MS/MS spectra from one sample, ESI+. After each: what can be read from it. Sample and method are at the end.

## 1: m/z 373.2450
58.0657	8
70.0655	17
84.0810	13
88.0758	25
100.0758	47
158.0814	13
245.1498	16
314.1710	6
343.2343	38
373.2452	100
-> Composition C17H33N4O5+; not identified further. tR 0.6 min.
Peak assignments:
  m/z 373.2452 C17H33N4O5+ (precursor)
  m/z 343.2343 C16H31N4O4+ (loss of CH2O)
  m/z 314.1710 C14H24N3O5+ (loss of C3H9N)
  m/z 245.1498 C11H21N2O4+ (loss of C6H12N2O)
  m/z 158.0814 C7H12NO3+
  m/z 100.0758 C5H10NO+
  m/z 88.0758 C4H10NO+
  m/z 84.0810 C5H10N+
  m/z 70.0655 C4H8N+
  m/z 58.0657 C3H8N+

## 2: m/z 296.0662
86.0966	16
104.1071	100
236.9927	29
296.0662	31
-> [M+K]+ of C8H20NO6P: Glycero-3-phosphocholine, C[N+](C)(C)CCOP(=O)([O-])OCC(O)CO. Likely class: Glycerophospholipids. tR 0.6 min.
Peak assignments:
  m/z 296.0662 C8H20KNO6P+ (precursor)
  m/z 236.9927 C5H11KO6P+ from *CCOP(=O)([O-])OCC(O)CO
  m/z 104.1071 C5H14NO+ choline
  m/z 86.0966 C5H12N+
Chance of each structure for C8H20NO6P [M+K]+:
  Glycero-3-phosphocholine, C[N+](C)(C)CCOP(=O)([O-])OCC(O)CO, p=95%
  none of these, p=5%

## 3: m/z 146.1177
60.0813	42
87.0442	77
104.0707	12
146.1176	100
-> Composition C7H16NO2+; not identified further. tR 0.6 min.
Peak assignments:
  m/z 146.1176 C7H16NO2+ (precursor)
  m/z 104.0707 C4H10NO2+ (loss of C3H6)
  m/z 87.0442 C4H7O2+ (loss of C3H9N)
  m/z 60.0813 C3H10N+ (loss of C4H6O2)

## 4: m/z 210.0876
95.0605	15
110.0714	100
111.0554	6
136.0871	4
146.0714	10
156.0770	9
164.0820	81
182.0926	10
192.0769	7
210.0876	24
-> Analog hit: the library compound | CCC(=O)NC(Cc1c[nH]cn1)C(=O)O | [M+H]+ | delta -2.0157 | -H2. 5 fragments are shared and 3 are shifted. Ion C9H12N3O3+, neutral C9H11N3O3. Probably two fewer hydrogens (one more ring or double bond); the site is not known. The scaffold is a hypothesis. tR 0.7 min.
Peak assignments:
  m/z 210.0876 C9H12N3O3+ (precursor)
  m/z 192.0769 C9H10N3O2+ (loss of H2O)
  m/z 164.0820 C8H10N3O+ (loss of CH2O2)
  m/z 156.0770 C6H10N3O2+ (loss of C3H2O)
  m/z 110.0714 C5H8N3+ (loss of C4H4O3)
  m/z 95.0605 C5H7N2+ (loss of C4H5NO3)

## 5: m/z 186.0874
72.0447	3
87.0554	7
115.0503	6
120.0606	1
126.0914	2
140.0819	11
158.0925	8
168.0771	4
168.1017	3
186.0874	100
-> Composition C7H12N3O3+; not identified further. tR 0.7 min.
Peak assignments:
  m/z 186.0874 C7H12N3O3+ (precursor)
  m/z 168.0771 C7H10N3O2+ (loss of H2O)
  m/z 158.0925 C6H12N3O2+ (loss of CO)
  m/z 140.0819 C6H10N3O+ (loss of CH2O2)
  m/z 115.0503 C4H7N2O2+ (loss of C3H5NO)
  m/z 87.0554 C3H7N2O+ (loss of C4H5NO2)
  m/z 72.0447 C3H6NO+ (loss of C4H6N2O2)

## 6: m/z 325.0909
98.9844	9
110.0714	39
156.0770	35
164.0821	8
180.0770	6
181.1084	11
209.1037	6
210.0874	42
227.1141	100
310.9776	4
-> C9H18N4O7P+ fits the precursor and fragments; [M+H]+ of C9H17N4O7P. Structure not assigned. tR 0.8 min.
Peak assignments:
  m/z 227.1141 C9H15N4O3+ (loss of H3PO4)
  m/z 181.1084 C8H13N4O+ (loss of CH5O6P)
  m/z 180.0770 C8H10N3O2+ (loss of CH8NO5P)
  m/z 164.0821 C8H10N3O+ (loss of CH8NO6P)
  m/z 156.0770 C6H10N3O2+ (loss of C3H8NO5P)
  m/z 110.0714 C5H8N3+
  m/z 98.9844 H4O4P+

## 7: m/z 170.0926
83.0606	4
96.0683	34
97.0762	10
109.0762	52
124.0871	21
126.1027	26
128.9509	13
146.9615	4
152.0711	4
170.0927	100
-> Neutral formula C7H11N3O2 ([M+H]+); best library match 3-methylhistidine, SMILES c1ncc(CC(N)C(=O)O)n1C. The spectrum does not separate it from 1-Methyl-L-histidine (Cn1cnc(CC(N)C(=O)O)c1). (Organic acids and derivatives / Carboxylic acids and derivatives). tR 0.8 min.
Peak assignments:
  m/z 170.0927 C7H12N3O2+ (precursor)
  m/z 126.1027 C6H12N3+ (loss of CO2)
  m/z 124.0871 C6H10N3+ (loss of CH2O2)
  m/z 109.0762 C6H9N2+ (loss of CH3NO2)
  m/z 97.0762 C5H9N2+ (loss of C2H3NO2)
  m/z 83.0606 C4H7N2+ (loss of C3H5NO2)

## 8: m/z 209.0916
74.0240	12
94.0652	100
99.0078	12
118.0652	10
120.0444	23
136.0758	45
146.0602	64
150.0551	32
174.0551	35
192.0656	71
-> Putatively Kynurenine (C10H12N2O3, [M+H]+): Nc1ccccc1C(=O)CC(N)C(=O)O. Compound class: Organic oxygen compounds / Organooxygen compounds. tR 1.1 min.
Peak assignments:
  m/z 192.0656 C10H10NO3+ (loss of NH3)
  m/z 174.0551 C10H8NO2+ (loss of H2O + NH3)
  m/z 150.0551 C8H8NO2+ (loss of C2H5NO)
  m/z 146.0602 C9H8NO+ (loss of CH5NO2)
  m/z 136.0758 C8H10NO+ from *CC(=O)c1ccccc1N
  m/z 120.0444 C7H6NO+ from *C(=O)c1ccccc1N
  m/z 118.0652 C8H8N+ (loss of C2H5NO3)
  m/z 99.0078 C4H3O3+ (loss of C6H10N2)
  m/z 94.0652 C6H8N+ from *c1ccccc1N
  m/z 74.0240 C2H4NO2+ (loss of C8H9NO)

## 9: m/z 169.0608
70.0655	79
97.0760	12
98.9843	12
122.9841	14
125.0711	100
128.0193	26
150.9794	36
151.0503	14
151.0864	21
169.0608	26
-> C7H9N2O3+; most likely C7H8N2O3 as [M+H]+. No structure assigned. tR 1.2 min.
Peak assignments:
  m/z 169.0608 C7H9N2O3+ (precursor)
  m/z 151.0503 C7H7N2O2+ (loss of H2O)
  m/z 125.0711 C6H9N2O+ (loss of CO2)
  m/z 97.0760 C5H9N2+ (loss of C2O3)
  m/z 70.0655 C4H8N+ (loss of C3HNO3)

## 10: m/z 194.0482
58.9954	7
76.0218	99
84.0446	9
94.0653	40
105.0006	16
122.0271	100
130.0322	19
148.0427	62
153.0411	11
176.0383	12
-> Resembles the [M+H]+ spectrum of N-acetyl-l-cysteine (CC(=O)NC(CS)C(=O)O, m/z 164.0376); the precursor differs by +CH2O. (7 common, 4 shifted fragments) So [M+H]+ of C6H11NO4S. The formula is firmer than the structure. tR 1.3 min.
Peak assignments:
  m/z 176.0383 C6H10NO3S+ (loss of H2O)
  m/z 148.0427 C5H10NO2S+ (loss of CH2O2)
  m/z 130.0322 C5H8NOS+ (loss of CH2O2 + H2O)
  m/z 122.0271 C3H8NO2S+ (loss of C3H4O2)
  m/z 105.0006 C3H5O2S+ (loss of C3H7NO2)
  m/z 84.0446 C4H6NO+ (loss of C2H6O3S)
  m/z 76.0218 C2H6NS+ (loss of C4H6O4)
  m/z 58.9954 C2H3S+ (loss of C4H9NO4)

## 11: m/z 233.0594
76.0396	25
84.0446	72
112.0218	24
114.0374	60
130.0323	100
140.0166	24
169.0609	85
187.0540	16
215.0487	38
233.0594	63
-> Composition C8H13N2O4S+; not identified further. Likely class: Carboxylic acids and derivatives. tR 1.6 min.
Peak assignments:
  m/z 233.0594 C8H13N2O4S+ (precursor)
  m/z 215.0487 C8H11N2O3S+ (loss of H2O)
  m/z 187.0540 C7H11N2O2S+ (loss of CH2O2)
  m/z 169.0609 C7H9N2O3+ (loss of CH4OS)
  m/z 140.0166 C6H6NOS+ (loss of C2H7NO3)
  m/z 130.0323 C5H8NOS+ (loss of C3H5NO3)
  m/z 114.0374 C5H8NS+ (loss of C3H5NO4)
  m/z 112.0218 C5H6NS+ (loss of C3H7NO4)
  m/z 84.0446 C4H6NO+ (loss of C4H7NO3S)
  m/z 76.0396 C2H6NO2+ (loss of C6H7NO2S)

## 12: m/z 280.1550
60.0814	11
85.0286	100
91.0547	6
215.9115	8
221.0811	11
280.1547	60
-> Putatively Phenylacetyl-carnitine (C15H22NO4, [M]+): O(C(=O)Cc1ccccc1)C(CC(=O)O)C[N+](C)(C)C. tR 2.6 min.
Peak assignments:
  m/z 280.1547 C15H22NO4+ (precursor)
  m/z 221.0811 C12H13O4+ from *CC(CC(=O)O)OC(=O)Cc1ccccc1
  m/z 91.0547 C7H7+ benzyl/tropylium
  m/z 85.0286 C4H5O2+ acylcarnitine marker
  m/z 60.0814 C3H10N+ protonated trimethylamine

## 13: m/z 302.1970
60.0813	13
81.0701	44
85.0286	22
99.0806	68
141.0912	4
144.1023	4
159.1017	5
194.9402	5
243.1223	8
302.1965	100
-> C15H28NO5+; most likely C15H27NO5 as [M+H]+. No structure assigned. tR 3.2 min.
Peak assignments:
  m/z 302.1965 C15H28NO5+ (precursor)
  m/z 243.1223 C12H19O5+ (loss of C3H9N)
  m/z 159.1017 C8H15O3+ (loss of C7H13NO2)
  m/z 144.1023 C7H14NO2+ (loss of C8H14O3)
  m/z 141.0912 C8H13O2+ (loss of C7H15NO3)
  m/z 99.0806 C6H11O+
  m/z 85.0286 C4H5O2+
  m/z 81.0701 C6H9+
  m/z 60.0813 C3H10N+
Chance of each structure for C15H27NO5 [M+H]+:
  CC1CCCC(CC(=O)OC(CC(=O)[O-])C[N+](C)(C)C)O1 (in silico), p=12%
  CCC1CCC(CC(=O)OC(CC(=O)[O-])C[N+](C)(C)C)O1 (in silico), p=3%
  none of these, p=85%

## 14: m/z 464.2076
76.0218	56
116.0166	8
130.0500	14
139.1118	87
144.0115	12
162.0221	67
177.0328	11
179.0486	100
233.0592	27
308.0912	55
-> C19H34N3O8S+; most likely C19H33N3O8S as [M+H]+. No structure assigned. Likely class: Carboxylic acids and derivatives. tR 5.0 min.
Peak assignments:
  m/z 308.0912 C10H18N3O6S+ (loss of C9H16O2)
  m/z 162.0221 C5H8NO3S+
  m/z 144.0115 C5H6NO2S+
  m/z 139.1118 C9H15O+
  m/z 130.0500 C5H8NO3+
  m/z 116.0166 C4H6NOS+
  m/z 76.0218 C2H6NS+
Chance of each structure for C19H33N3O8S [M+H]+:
  GSHNA, CCCCCC1OC(O)CC1SCC(NC(=O)CCC(N)C(=O)O)C(=O)NCC(=O)O, p=43%
  4-hydroxynonenal glutathione, CCCCCC(O)C(CC=O)SCC(NC(=O)CCC(N)C(=O)O)C(=O)NCC(=O)O, p=22%
  CCCCCC(O)CC=C(O)NC(CCC(=O)NC(CS)C(=O)NCC(=O)O)C(=O)O, p=3%
  none of these, p=32%

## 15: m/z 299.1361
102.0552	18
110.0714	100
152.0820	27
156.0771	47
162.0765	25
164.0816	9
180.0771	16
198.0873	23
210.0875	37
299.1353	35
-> C12H19N4O5+; most likely C12H18N4O5 as [M+H]+. No structure assigned. Likely class: Peptidomimetics. tR 5.5 min.
Peak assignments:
  m/z 299.1353 C12H19N4O5+ (precursor)
  m/z 210.0875 C9H12N3O3+ (loss of C3H7NO2)
  m/z 198.0873 C8H12N3O3+ (loss of C4H7NO2)
  m/z 180.0771 C8H10N3O2+ (loss of C4H9NO3)
  m/z 164.0816 C8H10N3O+ (loss of C4H9NO4)
  m/z 162.0765 C6H12NO4+ (loss of C6H7N3O)
  m/z 156.0771 C6H10N3O2+ (loss of C6H9NO3)
  m/z 152.0820 C7H10N3O+ (loss of C5H9NO4)
  m/z 110.0714 C5H8N3+ (loss of C7H11NO5)
  m/z 102.0552 C4H8NO2+ (loss of C8H11N3O3)
Chance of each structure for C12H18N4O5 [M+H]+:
  O=C(O)CCNCCC(=O)NC(Cc1cnc[nH]1)C(=O)O (in silico), p=20%
  none of these, p=80%

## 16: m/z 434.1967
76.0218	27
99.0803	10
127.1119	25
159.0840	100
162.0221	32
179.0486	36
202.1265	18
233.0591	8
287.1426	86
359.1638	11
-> C18H32N3O7S+; most likely C18H31N3O7S as [M+H]+. No structure assigned. Likely class: Carboxylic acids and derivatives. tR 5.7 min.
Peak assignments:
  m/z 359.1638 C16H27N2O5S+ (loss of C2H5NO2)
  m/z 287.1426 C13H23N2O3S+ (loss of C5H9NO4)
  m/z 202.1265 C10H20NOS+
  m/z 162.0221 C5H8NO3S+
  m/z 159.0840 C8H15OS+
  m/z 127.1119 C8H15O+
  m/z 99.0803 C6H11O+
  m/z 76.0218 C2H6NS+
Chance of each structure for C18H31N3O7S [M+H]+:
  CCCCCC(=O)CCSCC(NC(=O)CCC(N)C(=O)O)C(=O)NCC(=O)O (in silico), p=21%
  none of these, p=79%

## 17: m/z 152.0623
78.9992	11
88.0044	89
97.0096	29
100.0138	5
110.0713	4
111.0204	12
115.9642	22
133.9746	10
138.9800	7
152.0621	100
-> No confident match or formula. tR 5.9 min.

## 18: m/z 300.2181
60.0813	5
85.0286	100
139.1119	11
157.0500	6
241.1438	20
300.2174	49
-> CAR 9:1, C16H29NO4, [M+H]+; acylcarnitine by its class-specific fragments. tR 6.2 min.
Peak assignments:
  m/z 300.2174 C16H30NO4+ (precursor)
  m/z 241.1438 C13H21O4+ (loss of C3H9N)
  m/z 157.0500 C7H9O4+ (loss of C9H21N)
  m/z 139.1119 C9H15O+ (loss of C7H15NO3)
  m/z 85.0286 C4H5O2+
  m/z 60.0813 C3H10N+

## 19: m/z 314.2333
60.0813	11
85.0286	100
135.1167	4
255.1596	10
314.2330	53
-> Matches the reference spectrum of CAR 10:1: C17H32NO4, ion [M]+. Compound class: acylcarnitine. tR 7.0 min.
Peak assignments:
  m/z 314.2330 C17H32NO4+ (precursor)
  m/z 255.1596 C14H23O4+ (loss of C3H9N)
  m/z 135.1167 C10H15+ (loss of C7H17NO4)
  m/z 85.0286 C4H5O2+
  m/z 60.0813 C3H10N+

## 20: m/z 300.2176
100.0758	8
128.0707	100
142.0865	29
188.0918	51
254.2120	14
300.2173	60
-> C16H30NO4+; most likely C16H29NO4 as [M+H]+. No structure assigned. Likely class: Carboxylic acids and derivatives. tR 7.6 min.
Peak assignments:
  m/z 300.2173 C16H30NO4+ (precursor)
  m/z 254.2120 C15H28NO2+ (loss of CH2O2)
  m/z 188.0918 C8H14NO4+ (loss of C8H16)
  m/z 142.0865 C7H12NO2+ (loss of C9H18O2)
  m/z 128.0707 C6H10NO2+ (loss of C10H20O2)
  m/z 100.0758 C5H10NO+
Chance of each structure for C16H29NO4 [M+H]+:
  4-(2-ethylhexoxy)-4-oxo-2-pyrrolidin-1-ylbutanoic acid, CCCCC(CC)COC(=O)CC(C(=O)O)N1CCCC1, p=22%
  CCCCC(CC)COC(=O)CCN1CCCC1C(=O)O (in silico), p=8%
  none of these, p=70%

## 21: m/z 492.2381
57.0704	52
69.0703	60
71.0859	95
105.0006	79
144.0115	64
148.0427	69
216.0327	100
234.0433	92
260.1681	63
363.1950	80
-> C21H38N3O8S+; most likely C21H37N3O8S as [M+H]+. No structure assigned. Likely class: Carboxylic acids and derivatives. tR 7.9 min.
Peak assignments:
  m/z 363.1950 C16H31N2O5S+ (loss of C5H7NO3)
  m/z 260.1681 C13H26NO2S+
  m/z 234.0433 C8H12NO5S+
  m/z 216.0327 C8H10NO4S+
  m/z 148.0427 C5H10NO2S+
  m/z 144.0115 C5H6NO2S+
  m/z 105.0006 C3H5O2S+
  m/z 71.0859 C5H11+
  m/z 69.0703 C5H9+
  m/z 57.0704 C4H9+
Chance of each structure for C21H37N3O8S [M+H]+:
  CCCCC(CC)COC(=O)CCSCC(NC(=O)CCC(N)C(=O)O)C(=O)NCC(=O)O (in silico), p=13%
  CCCCCCCCOC(=O)CCSCC(NC(=O)CCC(N)C(=O)O)C(=O)NCC(=O)O (in silico), p=4%
  none of these, p=83%

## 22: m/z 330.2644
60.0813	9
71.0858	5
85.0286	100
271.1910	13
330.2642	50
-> Fragments are those of a acylcarnitine. Mass fits CAR 11:0, C18H35NO4, as [M+H]+. tR 7.9 min.
Peak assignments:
  m/z 330.2642 C18H36NO4+ (precursor)
  m/z 271.1910 C15H27O4+ (loss of C3H9N)
  m/z 85.0286 C4H5O2+
  m/z 71.0858 C5H11+
  m/z 60.0813 C3H10N+

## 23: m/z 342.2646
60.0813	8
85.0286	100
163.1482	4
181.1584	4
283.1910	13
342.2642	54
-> Level 3: CAR 12:1 | C19H35NO4 | [M+H]+. tR 8.1 min.
Peak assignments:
  m/z 342.2642 C19H36NO4+ (precursor)
  m/z 283.1910 C16H27O4+ (loss of C3H9N)
  m/z 181.1584 C12H21O+ (loss of C7H15NO3)
  m/z 163.1482 C12H19+ (loss of C7H17NO4)
  m/z 85.0286 C4H5O2+
  m/z 60.0813 C3H10N+

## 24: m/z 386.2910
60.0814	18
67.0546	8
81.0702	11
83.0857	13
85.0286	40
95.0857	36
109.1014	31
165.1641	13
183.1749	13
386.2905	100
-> Fragments are those of a acylcarnitine. Mass fits CAR 14:1;O, C21H39NO5, as [M+H]+. tR 8.3 min.
Peak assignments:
  m/z 386.2905 C21H40NO5+ (precursor)
  m/z 183.1749 C12H23O+
  m/z 165.1641 C12H21+
  m/z 109.1014 C8H13+
  m/z 95.0857 C7H11+
  m/z 85.0286 C4H5O2+
  m/z 83.0857 C6H11+
  m/z 81.0702 C6H9+
  m/z 67.0546 C5H7+
  m/z 60.0814 C3H10N+

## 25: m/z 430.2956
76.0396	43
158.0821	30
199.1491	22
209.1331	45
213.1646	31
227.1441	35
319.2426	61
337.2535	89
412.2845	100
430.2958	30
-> Composition C26H40NO4+; not identified further. Likely class: Steroids and steroid derivatives. tR 8.5 min.
Peak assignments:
  m/z 430.2958 C26H40NO4+ (precursor)
  m/z 412.2845 C26H38NO3+ (loss of H2O)
  m/z 337.2535 C24H33O+ (loss of C2H7NO3)
  m/z 319.2426 C24H31+ (loss of C2H9NO4)
  m/z 227.1441 C16H19O+
  m/z 213.1646 C16H21+
  m/z 209.1331 C16H17+
  m/z 199.1491 C15H19+
  m/z 158.0821 C7H12NO3+
  m/z 76.0396 C2H6NO2+

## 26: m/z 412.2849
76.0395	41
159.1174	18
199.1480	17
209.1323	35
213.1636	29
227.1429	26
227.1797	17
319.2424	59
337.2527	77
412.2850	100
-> Composition C26H38NO3+; not identified further. Likely class: Steroids and steroid derivatives. May be an in-source fragment. tR 8.5 min.
Peak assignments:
  m/z 412.2850 C26H38NO3+ (precursor)
  m/z 337.2527 C24H33O+ (loss of C2H5NO2)
  m/z 319.2424 C24H31+ (loss of C2H7NO3)
  m/z 227.1797 C17H23+ (loss of C9H15NO3)
  m/z 227.1429 C16H19O+ (loss of C10H19NO2)
  m/z 213.1636 C16H21+ (loss of C10H17NO3)
  m/z 209.1323 C16H17+
  m/z 199.1480 C15H19+
  m/z 159.1174 C12H15+
  m/z 76.0395 C2H6NO2+

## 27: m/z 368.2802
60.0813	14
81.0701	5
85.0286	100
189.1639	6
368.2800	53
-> Composition C21H38NO4+; not identified further. Likely class: Fatty Acyls. tR 8.6 min.
Peak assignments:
  m/z 368.2800 C21H38NO4+ (precursor)
  m/z 189.1639 C14H21+ (loss of C7H17NO4)
  m/z 85.0286 C4H5O2+
  m/z 81.0701 C6H9+
  m/z 60.0813 C3H10N+

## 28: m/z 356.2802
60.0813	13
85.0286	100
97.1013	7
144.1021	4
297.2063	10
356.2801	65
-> CAR 13:1, C20H37NO4, [M+H]+; acylcarnitine by its class-specific fragments. tR 8.6 min.
Peak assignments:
  m/z 356.2801 C20H38NO4+ (precursor)
  m/z 297.2063 C17H29O4+ (loss of C3H9N)
  m/z 144.1021 C7H14NO2+
  m/z 97.1013 C7H13+
  m/z 85.0286 C4H5O2+
  m/z 60.0813 C3H10N+

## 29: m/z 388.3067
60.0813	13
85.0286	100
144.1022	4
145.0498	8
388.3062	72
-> Level 3: CAR 14:0;O | C21H41NO5 | [M+H]+. tR 8.7 min.
Peak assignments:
  m/z 388.3062 C21H42NO5+ (precursor)
  m/z 145.0498 C6H9O4+
  m/z 144.1022 C7H14NO2+
  m/z 85.0286 C4H5O2+
  m/z 60.0813 C3H10N+

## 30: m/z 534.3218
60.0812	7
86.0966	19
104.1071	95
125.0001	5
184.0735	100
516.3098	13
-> Composition C26H49NO8P+; not identified further. Likely class: Glycerophospholipids. tR 8.9 min.
Peak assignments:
  m/z 516.3098 C26H47NO7P+ (loss of H2O)
  m/z 184.0735 C5H15NO4P+
  m/z 125.0001 C2H6O4P+
  m/z 104.1071 C5H14NO+
  m/z 86.0966 C5H12N+
  m/z 60.0812 C3H10N+

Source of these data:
Mass spectrometer: Q Exactive
Material: Beef
Extract: methanol-water 1:1
Method: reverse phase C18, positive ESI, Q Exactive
Study: Burger ingredients common human diet
Accession: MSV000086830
